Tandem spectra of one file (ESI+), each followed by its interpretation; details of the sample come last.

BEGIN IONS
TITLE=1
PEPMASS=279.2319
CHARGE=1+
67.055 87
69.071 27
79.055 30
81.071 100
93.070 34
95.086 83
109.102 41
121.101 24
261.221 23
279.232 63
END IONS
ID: Ion formula C18H31O2+; adduct and structure open. CE 27.5.
Annotated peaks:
  m/z 67.055 C5H7+
  m/z 69.071 C5H9+
  m/z 79.055 C6H7+
  m/z 81.071 C6H9+
  m/z 93.070 C7H9+
  m/z 95.086 C7H11+
  m/z 109.102 C8H13+
  m/z 121.101 C9H13+
  m/z 261.221 C18H29O+ (loss of H2O)
  m/z 279.232 C18H31O2+ precursor

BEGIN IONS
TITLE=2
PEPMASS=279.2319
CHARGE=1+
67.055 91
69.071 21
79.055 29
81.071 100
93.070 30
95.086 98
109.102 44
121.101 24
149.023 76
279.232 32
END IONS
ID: Ion formula C18H31O2+; adduct and structure open. Likely class: Fatty Acyls. CE 27.5.
Annotated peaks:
  m/z 67.055 C5H7+
  m/z 69.071 C5H9+
  m/z 79.055 C6H7+
  m/z 81.071 C6H9+
  m/z 93.070 C7H9+
  m/z 95.086 C7H11+
  m/z 109.102 C8H13+
  m/z 121.101 C9H13+
  m/z 279.232 C18H31O2+ precursor

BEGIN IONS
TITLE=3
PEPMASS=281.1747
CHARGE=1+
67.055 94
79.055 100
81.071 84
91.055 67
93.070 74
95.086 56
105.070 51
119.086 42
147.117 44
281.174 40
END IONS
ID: Ion formula C16H25O4+; adduct and structure open. CE 27.5.
Annotated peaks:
  m/z 67.055 C5H7+
  m/z 79.055 C6H7+
  m/z 81.071 C6H9+
  m/z 91.055 C7H7+
  m/z 93.070 C7H9+
  m/z 95.086 C7H11+
  m/z 105.070 C8H9+
  m/z 119.086 C9H11+
  m/z 147.117 C11H15+
  m/z 281.174 C16H25O4+ precursor

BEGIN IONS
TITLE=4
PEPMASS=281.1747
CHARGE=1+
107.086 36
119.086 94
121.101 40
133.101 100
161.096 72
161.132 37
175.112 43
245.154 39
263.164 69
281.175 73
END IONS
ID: Likely formula C16H24O4 ([M+H]+, ion C16H25O4+). CE 27.5.
Annotated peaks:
  m/z 107.086 C8H11+
  m/z 119.086 C9H11+
  m/z 121.101 C9H13+
  m/z 133.101 C10H13+
  m/z 161.096 C11H13O+
  m/z 161.132 C12H17+
  m/z 175.112 C12H15O+
  m/z 245.154 C16H21O2+ (loss of 2 H2O)
  m/z 263.164 C16H23O3+ (loss of H2O)
  m/z 281.175 C16H25O4+ precursor

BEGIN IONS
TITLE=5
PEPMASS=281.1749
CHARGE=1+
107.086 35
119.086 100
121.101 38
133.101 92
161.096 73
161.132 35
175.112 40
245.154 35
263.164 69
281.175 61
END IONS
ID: Likely formula C16H24O4 ([M+H]+, ion C16H25O4+). CE 27.5.
Annotated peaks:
  m/z 107.086 C8H11+
  m/z 119.086 C9H11+
  m/z 121.101 C9H13+
  m/z 133.101 C10H13+
  m/z 161.096 C11H13O+
  m/z 161.132 C12H17+
  m/z 175.112 C12H15O+
  m/z 245.154 C16H21O2+ (loss of 2 H2O)
  m/z 263.164 C16H23O3+ (loss of H2O)
  m/z 281.175 C16H25O4+ precursor

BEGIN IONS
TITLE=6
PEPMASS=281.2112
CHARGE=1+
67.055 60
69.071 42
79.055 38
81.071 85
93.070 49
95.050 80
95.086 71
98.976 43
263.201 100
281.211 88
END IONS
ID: Ion formula C17H29O3+; adduct and structure open. CE 27.5.
Annotated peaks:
  m/z 67.055 C5H7+
  m/z 69.071 C5H9+
  m/z 79.055 C6H7+
  m/z 81.071 C6H9+
  m/z 93.070 C7H9+
  m/z 95.050 C6H7O+
  m/z 95.086 C7H11+
  m/z 263.201 C17H27O2+ (loss of H2O)
  m/z 281.211 C17H29O3+ precursor

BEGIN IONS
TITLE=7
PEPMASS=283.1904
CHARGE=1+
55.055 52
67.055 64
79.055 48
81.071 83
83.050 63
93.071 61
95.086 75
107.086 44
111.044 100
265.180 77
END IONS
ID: Ion formula C16H27O4+; adduct and structure open. CE 27.5.
Annotated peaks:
  m/z 55.055 C4H7+
  m/z 67.055 C5H7+
  m/z 79.055 C6H7+
  m/z 81.071 C6H9+
  m/z 83.050 C5H7O+
  m/z 93.071 C7H9+
  m/z 95.086 C7H11+
  m/z 107.086 C8H11+
  m/z 111.044 C6H7O2+
  m/z 265.180 C16H25O3+ (loss of H2O)

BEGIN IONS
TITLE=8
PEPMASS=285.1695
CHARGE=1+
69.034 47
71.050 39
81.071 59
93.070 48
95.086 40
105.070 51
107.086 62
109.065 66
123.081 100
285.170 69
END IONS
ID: Ion formula C15H25O5+; adduct and structure open. CE 27.5.
Annotated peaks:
  m/z 69.034 C4H5O+
  m/z 71.050 C4H7O+
  m/z 81.071 C6H9+
  m/z 93.070 C7H9+
  m/z 95.086 C7H11+
  m/z 105.070 C8H9+
  m/z 107.086 C8H11+
  m/z 109.065 C7H9O+
  m/z 123.081 C8H11O+
  m/z 285.170 C15H25O5+ precursor

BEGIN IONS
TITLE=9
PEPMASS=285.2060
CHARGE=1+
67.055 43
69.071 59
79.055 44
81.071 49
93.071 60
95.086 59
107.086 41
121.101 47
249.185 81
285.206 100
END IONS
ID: Ion formula C16H29O4+; adduct and structure open. CE 27.5.
Annotated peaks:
  m/z 67.055 C5H7+
  m/z 69.071 C5H9+
  m/z 79.055 C6H7+
  m/z 81.071 C6H9+
  m/z 93.071 C7H9+
  m/z 95.086 C7H11+
  m/z 107.086 C8H11+
  m/z 121.101 C9H13+
  m/z 249.185 C16H25O2+ (loss of 2 H2O)
  m/z 285.206 C16H29O4+ precursor

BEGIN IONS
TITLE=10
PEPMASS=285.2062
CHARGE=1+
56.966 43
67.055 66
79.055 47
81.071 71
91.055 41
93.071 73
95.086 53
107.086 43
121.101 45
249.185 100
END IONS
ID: Ion formula C16H29O4+; adduct and structure open. CE 27.5.
Annotated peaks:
  m/z 67.055 C5H7+
  m/z 79.055 C6H7+
  m/z 81.071 C6H9+
  m/z 91.055 C7H7+
  m/z 93.071 C7H9+
  m/z 95.086 C7H11+
  m/z 107.086 C8H11+
  m/z 121.101 C9H13+
  m/z 249.185 C16H25O2+ (loss of 2 H2O)

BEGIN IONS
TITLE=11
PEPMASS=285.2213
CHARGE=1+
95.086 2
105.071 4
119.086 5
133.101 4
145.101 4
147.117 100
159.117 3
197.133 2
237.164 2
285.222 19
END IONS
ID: Ion formula C20H29O+; adduct and structure open. CE 27.5.
Annotated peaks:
  m/z 119.086 C9H11+
  m/z 133.101 C10H13+
  m/z 145.101 C11H13+
  m/z 147.117 C11H15+
  m/z 285.222 C20H29O+ precursor

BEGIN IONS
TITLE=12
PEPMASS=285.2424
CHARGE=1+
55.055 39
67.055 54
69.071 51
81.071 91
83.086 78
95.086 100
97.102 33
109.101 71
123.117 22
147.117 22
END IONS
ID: Ion formula C17H33O3+; adduct and structure open. CE 27.5.
Annotated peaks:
  m/z 55.055 C4H7+
  m/z 67.055 C5H7+
  m/z 69.071 C5H9+
  m/z 81.071 C6H9+
  m/z 83.086 C6H11+
  m/z 95.086 C7H11+
  m/z 97.102 C7H13+
  m/z 109.101 C8H13+
  m/z 123.117 C9H15+
  m/z 147.117 C11H15+

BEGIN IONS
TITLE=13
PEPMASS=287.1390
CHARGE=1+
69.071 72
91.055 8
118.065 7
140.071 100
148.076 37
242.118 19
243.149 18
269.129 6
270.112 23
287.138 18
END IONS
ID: Ion formula C16H19N2O3+; adduct and structure open. CE 27.5.
Annotated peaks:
  m/z 69.071 C5H9+
  m/z 91.055 C7H7+
  m/z 118.065 C8H8N+
  m/z 140.071 C7H10NO2+
  m/z 148.076 C9H10NO+
  m/z 242.118 C15H16NO2+ (loss of CH3NO)
  m/z 243.149 C15H19N2O+ (loss of CO2)
  m/z 269.129 C16H17N2O2+ (loss of H2O)
  m/z 270.112 C16H16NO3+ (loss of NH3)
  m/z 287.138 C16H19N2O3+ precursor

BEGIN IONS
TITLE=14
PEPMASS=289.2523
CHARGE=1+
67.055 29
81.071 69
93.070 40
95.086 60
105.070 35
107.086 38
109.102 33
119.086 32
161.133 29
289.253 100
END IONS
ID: Ion formula C20H33O+; adduct and structure open. Likely class: Prenol lipids. CE 27.5.
Annotated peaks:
  m/z 67.055 C5H7+
  m/z 81.071 C6H9+
  m/z 93.070 C7H9+
  m/z 95.086 C7H11+
  m/z 105.070 C8H9+
  m/z 107.086 C8H11+
  m/z 109.102 C8H13+
  m/z 119.086 C9H11+
  m/z 161.133 C12H17+
  m/z 289.253 C20H33O+ precursor

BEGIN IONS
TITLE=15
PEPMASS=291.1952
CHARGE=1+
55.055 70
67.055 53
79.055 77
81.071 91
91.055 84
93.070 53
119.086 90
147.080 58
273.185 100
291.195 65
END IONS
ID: Ion formula C18H27O3+; adduct and structure open. CE 27.5.
Annotated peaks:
  m/z 55.055 C4H7+
  m/z 67.055 C5H7+
  m/z 79.055 C6H7+
  m/z 81.071 C6H9+
  m/z 91.055 C7H7+
  m/z 93.070 C7H9+
  m/z 119.086 C9H11+
  m/z 147.080 C10H11O+
  m/z 273.185 C18H25O2+ (loss of H2O)
  m/z 291.195 C18H27O3+ precursor

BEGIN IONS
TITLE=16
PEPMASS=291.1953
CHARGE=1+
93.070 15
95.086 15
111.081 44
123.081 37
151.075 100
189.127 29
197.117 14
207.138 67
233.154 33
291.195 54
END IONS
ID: Ion formula C18H27O3+; adduct and structure open. CE 27.5.
Annotated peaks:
  m/z 93.070 C7H9+
  m/z 95.086 C7H11+
  m/z 111.081 C7H11O+
  m/z 123.081 C8H11O+
  m/z 151.075 C9H11O2+
  m/z 189.127 C13H17O+
  m/z 197.117 C11H17O3+ (loss of C7H10)
  m/z 207.138 C13H19O2+ (loss of C5H8O)
  m/z 233.154 C15H21O2+ (loss of C3H6O)
  m/z 291.195 C18H27O3+ precursor

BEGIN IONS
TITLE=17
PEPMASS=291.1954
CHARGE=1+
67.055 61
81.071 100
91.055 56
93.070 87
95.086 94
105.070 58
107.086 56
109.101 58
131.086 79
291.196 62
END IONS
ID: Ion formula C18H27O3+; adduct and structure open. CE 27.5.
Annotated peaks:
  m/z 67.055 C5H7+
  m/z 81.071 C6H9+
  m/z 91.055 C7H7+
  m/z 93.070 C7H9+
  m/z 95.086 C7H11+
  m/z 105.070 C8H9+
  m/z 107.086 C8H11+
  m/z 109.101 C8H13+
  m/z 131.086 C10H11+
  m/z 291.196 C18H27O3+ precursor

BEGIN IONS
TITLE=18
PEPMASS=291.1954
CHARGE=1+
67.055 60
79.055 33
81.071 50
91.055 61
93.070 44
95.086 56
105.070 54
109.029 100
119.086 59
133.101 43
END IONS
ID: Ion formula C18H27O3+; adduct and structure open. CE 27.5.
Annotated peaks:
  m/z 67.055 C5H7+
  m/z 79.055 C6H7+
  m/z 81.071 C6H9+
  m/z 91.055 C7H7+
  m/z 93.070 C7H9+
  m/z 95.086 C7H11+
  m/z 105.070 C8H9+
  m/z 109.029 C6H5O2+
  m/z 119.086 C9H11+
  m/z 133.101 C10H13+

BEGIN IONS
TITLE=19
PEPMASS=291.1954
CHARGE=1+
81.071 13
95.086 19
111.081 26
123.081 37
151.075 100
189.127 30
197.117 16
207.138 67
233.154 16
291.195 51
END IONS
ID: Ion formula C18H27O3+; adduct and structure open. CE 27.5.
Annotated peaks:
  m/z 81.071 C6H9+
  m/z 95.086 C7H11+
  m/z 111.081 C7H11O+
  m/z 123.081 C8H11O+
  m/z 151.075 C9H11O2+
  m/z 189.127 C13H17O+
  m/z 197.117 C11H17O3+ (loss of C7H10)
  m/z 207.138 C13H19O2+ (loss of C5H8O)
  m/z 233.154 C15H21O2+ (loss of C3H6O)
  m/z 291.195 C18H27O3+ precursor

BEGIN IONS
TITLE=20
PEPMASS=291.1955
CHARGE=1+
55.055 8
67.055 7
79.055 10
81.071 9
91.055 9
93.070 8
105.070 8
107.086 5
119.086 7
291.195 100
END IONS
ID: Ion formula C18H27O3+; adduct and structure open. CE 27.5.
Annotated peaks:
  m/z 55.055 C4H7+
  m/z 67.055 C5H7+
  m/z 79.055 C6H7+
  m/z 81.071 C6H9+
  m/z 91.055 C7H7+
  m/z 93.070 C7H9+
  m/z 105.070 C8H9+
  m/z 107.086 C8H11+
  m/z 119.086 C9H11+
  m/z 291.195 C18H27O3+ precursor

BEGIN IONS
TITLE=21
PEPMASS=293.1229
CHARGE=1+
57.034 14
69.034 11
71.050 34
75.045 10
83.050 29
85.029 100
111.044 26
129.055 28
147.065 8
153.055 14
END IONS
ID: Ion formula C12H21O8+; adduct and structure open. CE 27.5.
Annotated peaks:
  m/z 57.034 C3H5O+
  m/z 69.034 C4H5O+
  m/z 71.050 C4H7O+
  m/z 75.045 C3H7O2+
  m/z 83.050 C5H7O+
  m/z 85.029 C4H5O2+
  m/z 111.044 C6H7O2+
  m/z 129.055 C6H9O3+
  m/z 147.065 C6H11O4+
  m/z 153.055 C8H9O3+

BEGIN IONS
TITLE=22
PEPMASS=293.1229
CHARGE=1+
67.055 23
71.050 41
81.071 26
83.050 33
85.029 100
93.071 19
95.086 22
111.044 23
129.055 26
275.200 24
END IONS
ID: Ion formula C12H21O8+; adduct and structure open. CE 27.5.
Annotated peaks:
  m/z 67.055 C5H7+
  m/z 71.050 C4H7O+
  m/z 81.071 C6H9+
  m/z 83.050 C5H7O+
  m/z 85.029 C4H5O2+
  m/z 93.071 C7H9+
  m/z 95.086 C7H11+
  m/z 111.044 C6H7O2+
  m/z 129.055 C6H9O3+

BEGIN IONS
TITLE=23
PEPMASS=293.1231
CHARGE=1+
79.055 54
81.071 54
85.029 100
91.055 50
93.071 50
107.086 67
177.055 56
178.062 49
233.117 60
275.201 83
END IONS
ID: Ion formula C12H21O8+; adduct and structure open. CE 27.5.
Annotated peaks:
  m/z 79.055 C6H7+
  m/z 81.071 C6H9+
  m/z 85.029 C4H5O2+
  m/z 91.055 C7H7+
  m/z 93.071 C7H9+
  m/z 107.086 C8H11+
  m/z 177.055 C10H9O3+
  m/z 178.062 C10H10O3+•

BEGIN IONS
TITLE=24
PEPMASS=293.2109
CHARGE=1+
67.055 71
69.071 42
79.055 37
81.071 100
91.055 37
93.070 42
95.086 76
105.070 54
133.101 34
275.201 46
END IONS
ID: Ion formula C18H29O3+; adduct and structure open. Likely class: Fatty Acyls. CE 27.5.
Annotated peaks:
  m/z 67.055 C5H7+
  m/z 69.071 C5H9+
  m/z 79.055 C6H7+
  m/z 81.071 C6H9+
  m/z 91.055 C7H7+
  m/z 93.070 C7H9+
  m/z 95.086 C7H11+
  m/z 105.070 C8H9+
  m/z 133.101 C10H13+
  m/z 275.201 C18H27O2+ (loss of H2O)

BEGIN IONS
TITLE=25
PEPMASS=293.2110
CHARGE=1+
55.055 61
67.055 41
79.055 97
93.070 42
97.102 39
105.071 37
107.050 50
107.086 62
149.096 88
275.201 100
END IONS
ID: Ion formula C18H29O3+; adduct and structure open. Likely class: Fatty Acyls. CE 27.5.
Annotated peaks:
  m/z 55.055 C4H7+
  m/z 67.055 C5H7+
  m/z 79.055 C6H7+
  m/z 93.070 C7H9+
  m/z 97.102 C7H13+
  m/z 105.071 C8H9+
  m/z 107.050 C7H7O+
  m/z 107.086 C8H11+
  m/z 149.096 C10H13O+
  m/z 275.201 C18H27O2+ (loss of H2O)

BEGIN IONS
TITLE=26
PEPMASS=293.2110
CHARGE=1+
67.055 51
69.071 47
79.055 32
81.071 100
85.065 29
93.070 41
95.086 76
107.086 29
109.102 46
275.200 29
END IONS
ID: Ion formula C18H29O3+; adduct and structure open. Likely class: Fatty Acyls. CE 27.5.
Annotated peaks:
  m/z 67.055 C5H7+
  m/z 69.071 C5H9+
  m/z 79.055 C6H7+
  m/z 81.071 C6H9+
  m/z 85.065 C5H9O+
  m/z 93.070 C7H9+
  m/z 95.086 C7H11+
  m/z 107.086 C8H11+
  m/z 109.102 C8H13+
  m/z 275.200 C18H27O2+ (loss of H2O)

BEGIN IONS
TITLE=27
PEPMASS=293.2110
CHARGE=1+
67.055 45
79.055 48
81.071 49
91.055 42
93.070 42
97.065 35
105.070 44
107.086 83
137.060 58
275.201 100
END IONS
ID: Ion formula C18H29O3+; adduct and structure open. Likely class: Fatty Acyls. CE 27.5.
Annotated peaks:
  m/z 67.055 C5H7+
  m/z 79.055 C6H7+
  m/z 81.071 C6H9+
  m/z 91.055 C7H7+
  m/z 93.070 C7H9+
  m/z 97.065 C6H9O+
  m/z 105.070 C8H9+
  m/z 107.086 C8H11+
  m/z 137.060 C8H9O2+
  m/z 275.201 C18H27O2+ (loss of H2O)

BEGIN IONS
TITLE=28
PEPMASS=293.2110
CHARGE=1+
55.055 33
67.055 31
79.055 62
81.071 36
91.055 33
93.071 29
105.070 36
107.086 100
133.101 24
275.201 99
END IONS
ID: Ion formula C18H29O3+; adduct and structure open. CE 27.5.
Annotated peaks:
  m/z 55.055 C4H7+
  m/z 67.055 C5H7+
  m/z 79.055 C6H7+
  m/z 81.071 C6H9+
  m/z 91.055 C7H7+
  m/z 93.071 C7H9+
  m/z 105.070 C8H9+
  m/z 107.086 C8H11+
  m/z 133.101 C10H13+
  m/z 275.201 C18H27O2+ (loss of H2O)

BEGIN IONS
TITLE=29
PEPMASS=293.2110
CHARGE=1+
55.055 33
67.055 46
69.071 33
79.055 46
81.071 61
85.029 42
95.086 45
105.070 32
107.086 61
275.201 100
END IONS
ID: Ion formula C18H29O3+; adduct and structure open. Likely class: Fatty Acyls. CE 27.5.
Annotated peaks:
  m/z 55.055 C4H7+
  m/z 67.055 C5H7+
  m/z 69.071 C5H9+
  m/z 79.055 C6H7+
  m/z 81.071 C6H9+
  m/z 85.029 C4H5O2+
  m/z 95.086 C7H11+
  m/z 105.070 C8H9+
  m/z 107.086 C8H11+
  m/z 275.201 C18H27O2+ (loss of H2O)

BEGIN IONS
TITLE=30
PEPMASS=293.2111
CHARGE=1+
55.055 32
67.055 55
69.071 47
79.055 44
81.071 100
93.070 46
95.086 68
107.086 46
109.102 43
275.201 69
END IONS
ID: Ion formula C18H29O3+; adduct and structure open. Likely class: Fatty Acyls. CE 27.5.
Annotated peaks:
  m/z 55.055 C4H7+
  m/z 67.055 C5H7+
  m/z 69.071 C5H9+
  m/z 79.055 C6H7+
  m/z 81.071 C6H9+
  m/z 93.070 C7H9+
  m/z 95.086 C7H11+
  m/z 107.086 C8H11+
  m/z 109.102 C8H13+
  m/z 275.201 C18H27O2+ (loss of H2O)

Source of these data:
Species named by the depositors: Ilex latifolia
MS platform: Q Exactive
Title: Reference metabolome of Ilex latifolia, several tissues, redundant spectra removed
